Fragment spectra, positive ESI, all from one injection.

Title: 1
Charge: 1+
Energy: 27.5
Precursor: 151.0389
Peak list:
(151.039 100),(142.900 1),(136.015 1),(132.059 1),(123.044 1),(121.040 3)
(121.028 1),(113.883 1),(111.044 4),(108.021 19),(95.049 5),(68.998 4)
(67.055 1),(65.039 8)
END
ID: The ion is C8H7O3+. Likely class: Benzene and substituted derivatives. (p = 1.00).
Peaks: 151.039 C8H7O3+ precursor; 123.044 C7H7O2+; 121.028 C7H5O2+; 108.021 C6H4O2+•; 95.049 C6H7O+; 68.998 C3HO2+; 67.055 C5H7+; 65.039 C5H5+

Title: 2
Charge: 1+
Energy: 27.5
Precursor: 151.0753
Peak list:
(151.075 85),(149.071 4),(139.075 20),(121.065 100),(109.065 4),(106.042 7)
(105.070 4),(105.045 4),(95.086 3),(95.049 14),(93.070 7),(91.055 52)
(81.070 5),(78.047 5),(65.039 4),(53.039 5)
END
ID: The ion is C9H11O2+. (p = 1.00).
Peaks: 121.065 C8H9O+; 109.065 C7H9O+; 105.070 C8H9+; 95.049 C6H7O+; 93.070 C7H9+; 91.055 C7H7+; 81.070 C6H9+; 65.039 C5H5+; 53.039 C4H5+

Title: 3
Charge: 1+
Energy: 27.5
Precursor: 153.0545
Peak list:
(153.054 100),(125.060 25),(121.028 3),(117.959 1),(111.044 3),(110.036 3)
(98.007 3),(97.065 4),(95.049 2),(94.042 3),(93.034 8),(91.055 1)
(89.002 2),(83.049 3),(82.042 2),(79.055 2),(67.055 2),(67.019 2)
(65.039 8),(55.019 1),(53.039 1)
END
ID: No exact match. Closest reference: Penicillic acid, C=C(C)C(=O)C(=CC(=O)O)OC ([M+H]+ 171.0652), shifted by -18.0106 (-H2O). 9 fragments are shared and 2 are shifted. That gives C8H9O3+. The link is tentative. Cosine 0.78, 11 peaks.
Peaks: 153.054 C8H9O3+ precursor; 125.060 C7H9O2+; 121.028 C7H5O2+; 111.044 C6H7O2+; 110.036 C6H6O2+•; 97.065 C6H9O+; 94.042 C6H6O+•; 93.034 C6H5O+; 83.049 C5H7O+; 79.055 C6H7+; 67.055 C5H7+; 65.039 C5H5+

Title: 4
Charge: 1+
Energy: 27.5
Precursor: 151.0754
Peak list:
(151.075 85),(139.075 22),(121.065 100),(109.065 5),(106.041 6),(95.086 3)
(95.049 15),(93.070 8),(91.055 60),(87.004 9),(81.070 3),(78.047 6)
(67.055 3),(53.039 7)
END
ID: The ion is C9H11O2+. (p = 1.00).
Peaks: 121.065 C8H9O+; 109.065 C7H9O+; 95.049 C6H7O+; 93.070 C7H9+; 91.055 C7H7+; 53.039 C4H5+

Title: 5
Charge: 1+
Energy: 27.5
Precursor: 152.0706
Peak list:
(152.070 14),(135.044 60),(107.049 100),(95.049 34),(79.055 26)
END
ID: The ion is C8H10NO2+. (p = 1.00).
Peaks: 152.070 C8H10NO2+ precursor; 135.044 C8H7O2+; 107.049 C7H7O+; 95.049 C6H7O+; 79.055 C6H7+

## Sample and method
Organism listed for the study: Cercis glabra
Mass spectrometer: Q Exactive
Project: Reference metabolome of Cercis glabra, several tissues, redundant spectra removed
